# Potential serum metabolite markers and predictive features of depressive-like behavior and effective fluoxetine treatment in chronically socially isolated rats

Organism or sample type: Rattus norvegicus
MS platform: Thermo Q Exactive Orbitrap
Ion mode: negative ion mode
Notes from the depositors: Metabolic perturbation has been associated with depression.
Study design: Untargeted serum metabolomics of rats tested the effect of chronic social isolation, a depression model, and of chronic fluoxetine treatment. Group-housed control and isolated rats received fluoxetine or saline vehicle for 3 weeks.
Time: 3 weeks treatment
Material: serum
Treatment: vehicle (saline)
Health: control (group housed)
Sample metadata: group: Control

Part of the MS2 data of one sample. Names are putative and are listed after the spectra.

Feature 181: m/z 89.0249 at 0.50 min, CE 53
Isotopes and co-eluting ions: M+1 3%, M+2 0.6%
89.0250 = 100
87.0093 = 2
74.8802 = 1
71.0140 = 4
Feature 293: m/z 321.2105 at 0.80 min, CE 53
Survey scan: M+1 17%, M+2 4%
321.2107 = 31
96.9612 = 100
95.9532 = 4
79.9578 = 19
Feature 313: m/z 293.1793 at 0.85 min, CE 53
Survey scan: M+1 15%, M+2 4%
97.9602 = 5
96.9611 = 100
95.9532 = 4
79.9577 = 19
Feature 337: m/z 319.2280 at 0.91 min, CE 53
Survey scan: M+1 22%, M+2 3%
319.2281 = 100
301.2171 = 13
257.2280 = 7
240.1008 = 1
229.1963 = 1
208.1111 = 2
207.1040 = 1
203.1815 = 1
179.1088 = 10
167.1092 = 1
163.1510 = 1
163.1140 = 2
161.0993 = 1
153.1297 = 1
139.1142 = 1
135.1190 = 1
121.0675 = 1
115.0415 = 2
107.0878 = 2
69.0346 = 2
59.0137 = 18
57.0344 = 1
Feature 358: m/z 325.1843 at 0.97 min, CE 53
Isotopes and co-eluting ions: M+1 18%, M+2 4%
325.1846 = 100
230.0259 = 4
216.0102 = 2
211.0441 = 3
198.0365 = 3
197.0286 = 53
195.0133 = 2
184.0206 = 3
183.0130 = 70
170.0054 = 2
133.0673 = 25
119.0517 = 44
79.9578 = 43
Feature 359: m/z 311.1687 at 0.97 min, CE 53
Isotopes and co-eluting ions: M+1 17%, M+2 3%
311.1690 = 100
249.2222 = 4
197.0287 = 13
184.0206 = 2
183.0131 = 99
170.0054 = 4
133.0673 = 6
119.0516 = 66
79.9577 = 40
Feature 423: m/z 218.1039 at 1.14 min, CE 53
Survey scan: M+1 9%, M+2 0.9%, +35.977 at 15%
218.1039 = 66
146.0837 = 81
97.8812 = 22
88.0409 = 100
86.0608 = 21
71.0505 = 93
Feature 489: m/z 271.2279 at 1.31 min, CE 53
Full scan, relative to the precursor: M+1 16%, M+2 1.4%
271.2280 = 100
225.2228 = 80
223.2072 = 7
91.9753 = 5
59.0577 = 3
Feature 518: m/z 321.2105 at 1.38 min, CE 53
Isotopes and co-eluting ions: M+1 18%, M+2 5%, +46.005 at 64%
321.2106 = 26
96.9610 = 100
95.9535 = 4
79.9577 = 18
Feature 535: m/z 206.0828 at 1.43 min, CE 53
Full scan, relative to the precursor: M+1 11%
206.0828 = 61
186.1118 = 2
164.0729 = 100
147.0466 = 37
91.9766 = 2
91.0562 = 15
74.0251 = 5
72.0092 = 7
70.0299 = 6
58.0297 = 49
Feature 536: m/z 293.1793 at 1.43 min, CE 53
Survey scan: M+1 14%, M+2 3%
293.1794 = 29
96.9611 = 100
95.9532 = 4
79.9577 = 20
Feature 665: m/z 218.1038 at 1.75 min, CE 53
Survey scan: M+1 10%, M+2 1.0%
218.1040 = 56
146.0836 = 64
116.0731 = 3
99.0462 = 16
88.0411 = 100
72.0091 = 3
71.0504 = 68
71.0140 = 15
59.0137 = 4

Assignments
181 (89.0249): Ion C3H5O3-, likely [M-H]- of C3H6O3; structure open.
Ranked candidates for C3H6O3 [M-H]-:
  Dihydroxyacetone, O=C(CO)CO, p=0.07
  Lactic acid, CC(O)C(=O)O, p=0.04
  none of these, p=0.89
Peak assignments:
  m/z 71.0140 C3H3O2- (H2O lost)
  m/z 89.0250 precursor
293 (321.2105): Ion C16H33O4S-, likely [M-H]- of C16H34O4S; structure open. Class: Organic sulfuric acids and derivatives.
Ranked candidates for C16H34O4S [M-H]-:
  Hexadecyl sulfate, CCCCCCCCCCCCCCCCOS(=O)(=O)O, p=0.05
  2-hexyldecyl hydrogen sulfate, CCCCCCCCC(CCCCCC)COS(=O)(=O)O, p=0.05
  none of these, p=0.90
Peak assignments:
  m/z 96.9612 HO4S-
  m/z 321.2107 precursor
313 (293.1793): Ion C14H29O4S-, likely [M-H]- of C14H30O4S; structure open. Class: Organic sulfuric acids and derivatives.
Ranked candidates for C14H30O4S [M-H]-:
  Myristyl sulfate, CCCCCCCCCCCCCCOS(=O)(=O)O, p=0.30
  sodium-tetradecyl-sulfate, CCCCC(CC)CCC(CC(C)C)OS(=O)(=O)O, p=0.14
  none of these, p=0.56
Peak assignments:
  m/z 96.9611 HO4S- (C14H28 lost)
337 (319.2280): C20H32O3, seen as [M-H]-: FA 20:4;O. The places of the oxygens and of any double bond are not determined. Class: fatty acid.
Peak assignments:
  m/z 57.0344 C3H5O-
  m/z 59.0137 C2H3O2-
  m/z 69.0346 C4H5O-
  m/z 107.0878 C8H11-
  m/z 135.1190 C10H15- (C10H16O3 lost)
  m/z 139.1142 C9H15O- (C11H16O2 lost)
  m/z 153.1297 C10H17O- (C10H14O2 lost)
  m/z 163.1140 C11H15O- (C9H16O2 lost)
  m/z 179.1088 C11H15O2- (C9H16O lost)
  m/z 203.1815 C15H23- (C5H8O3 lost)
  m/z 207.1040 C12H15O3- (C8H16 lost)
  m/z 229.1963 C17H25- (C3H6O3 lost)
  m/z 257.2280 C19H29- (CH2O3 lost)
  m/z 319.2281 precursor
358 (325.1843): Ion C18H29O3S-, likely [M-H]- of C18H30O3S; structure open. Class: Benzene and substituted derivatives.
Ranked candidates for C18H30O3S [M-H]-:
  4-dodecan-3-ylbenzenesulfonic acid, CCCCCCCCCC(CC)c1ccc(S(=O)(=O)O)cc1, p=0.13
  none of these, p=0.87
Peak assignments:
  m/z 133.0673 C9H9O- (C9H20O2S lost)
  m/z 183.0130 C8H7O3S- (C10H22 lost)
  m/z 197.0286 C9H9O3S- (C9H20 lost)
  m/z 325.1846 precursor
359 (311.1687): Ion C17H27O3S-, likely [M-H]- of C17H28O3S; structure open. Class: Benzene and substituted derivatives.
Ranked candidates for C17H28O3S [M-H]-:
  4-undecan-3-ylbenzenesulfonic acid, CCCCCCCCC(CC)c1ccc(S(=O)(=O)O)cc1, p=0.13
  4-undecan-6-ylbenzenesulfonic acid, CCCCCC(CCCCC)c1ccc(S(=O)(=O)O)cc1, p=0.11
  C11-LAS, CCCCCCC(CCCC)c1ccc(S(=O)(=O)O)cc1, p=0.07
  4-undecan-2-ylbenzenesulfonic acid, CCCCCCCCCC(C)c1ccc(S(=O)(=O)O)cc1, p=0.07
  none of these, p=0.62
Peak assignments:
  m/z 183.0131 C8H7O3S- (C9H20 lost)
  m/z 197.0287 C9H9O3S- (C8H18 lost)
  m/z 311.1690 precursor
423 (218.1039): [M-H]- of C9H17NO5: pantothenic acid, CC(C)(CO)C(O)C(=O)NCCC(=O)O, or an isomer much like it. Class: Organooxygen compounds.
Ranked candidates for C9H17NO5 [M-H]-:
  pantothenic acid, CC(C)(CO)C(O)C(=O)NCCC(=O)O, p=0.46
  none of these, p=0.54
Peak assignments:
  m/z 71.0505 C4H7O- (C5H9NO4 lost)
  m/z 86.0608 C4H8NO- (C5H8O4 lost)
  m/z 88.0409 C3H6NO2- (C6H10O3 lost)
  m/z 146.0837 C6H12NO3- (C3H4O2 lost)
  m/z 218.1039 precursor
489 (271.2279): Ion formula C16H31O3-; adduct and structure open. Class: Fatty Acyls.
Peak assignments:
  m/z 223.2072 C15H27O- (CH4O2 lost)
  m/z 225.2228 C15H29O- (CH2O2 lost)
  m/z 271.2280 precursor
518 (321.2105): Ion C16H33O4S-, likely [M-H]- of C16H34O4S; structure open. Class: Organic sulfuric acids and derivatives.
Ranked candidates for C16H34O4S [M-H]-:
  Hexadecyl sulfate, CCCCCCCCCCCCCCCCOS(=O)(=O)O, p=0.05
  2-hexyldecyl hydrogen sulfate, CCCCCCCCC(CCCCCC)COS(=O)(=O)O, p=0.05
  none of these, p=0.90
Peak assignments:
  m/z 96.9610 HO4S-
  m/z 321.2106 precursor
535 (206.0828): Level 2: N-acetylphenylalanine | C11H13NO3 | [M-H]- | C(Cc1ccccc1)(NC(C)=O)C(=O)O. Class: Organic acids and derivatives > Carboxylic acids and derivatives.
Peak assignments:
  m/z 58.0297 C2H4NO- (C9H8O2 lost)
  m/z 70.0299 C3H4NO- (C8H8O2 lost)
  m/z 72.0092 C2H2NO2- (C9H10O lost)
  m/z 91.0562 C7H7- from *Cc1ccccc1
  m/z 147.0466 C9H7O2- from *C(Cc1ccccc1)C(=O)O
  m/z 164.0729 C9H10NO2- (C2H2O lost)
  m/z 206.0828 precursor
536 (293.1793): Ion C14H29O4S-, likely [M-H]- of C14H30O4S; structure open. Class: Organic sulfuric acids and derivatives.
Ranked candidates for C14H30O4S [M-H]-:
  Myristyl sulfate, CCCCCCCCCCCCCCOS(=O)(=O)O, p=0.30
  sodium-tetradecyl-sulfate, CCCCC(CC)CCC(CC(C)C)OS(=O)(=O)O, p=0.14
  none of these, p=0.56
Peak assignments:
  m/z 96.9611 HO4S- (C14H28 lost)
  m/z 293.1794 precursor
665 (218.1038): pantothenic acid, C9H17NO5, [M-H]-, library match (level 2). SMILES CC(C)(CO)C(O)C(O)=NCCC(=O)O. Compound class: Organic oxygen compounds / Organooxygen compounds.
Peak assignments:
  m/z 59.0137 C2H3O2- acetate or sugar cross-ring ion
  m/z 71.0140 C3H3O2- (C6H13NO3 lost)
  m/z 71.0504 C4H7O- from *C(C)(C)CO
  m/z 72.0091 C2H2NO2- (C7H14O3 lost)
  m/z 88.0411 C3H6NO2- (C6H10O3 lost)
  m/z 99.0462 C5H7O2- (C4H9NO3 lost)
  m/z 116.0731 C5H10NO2- (C4H6O3 lost)
  m/z 146.0836 C6H12NO3- from *N=C(O)C(O)C(C)(C)CO
  m/z 218.1040 precursor
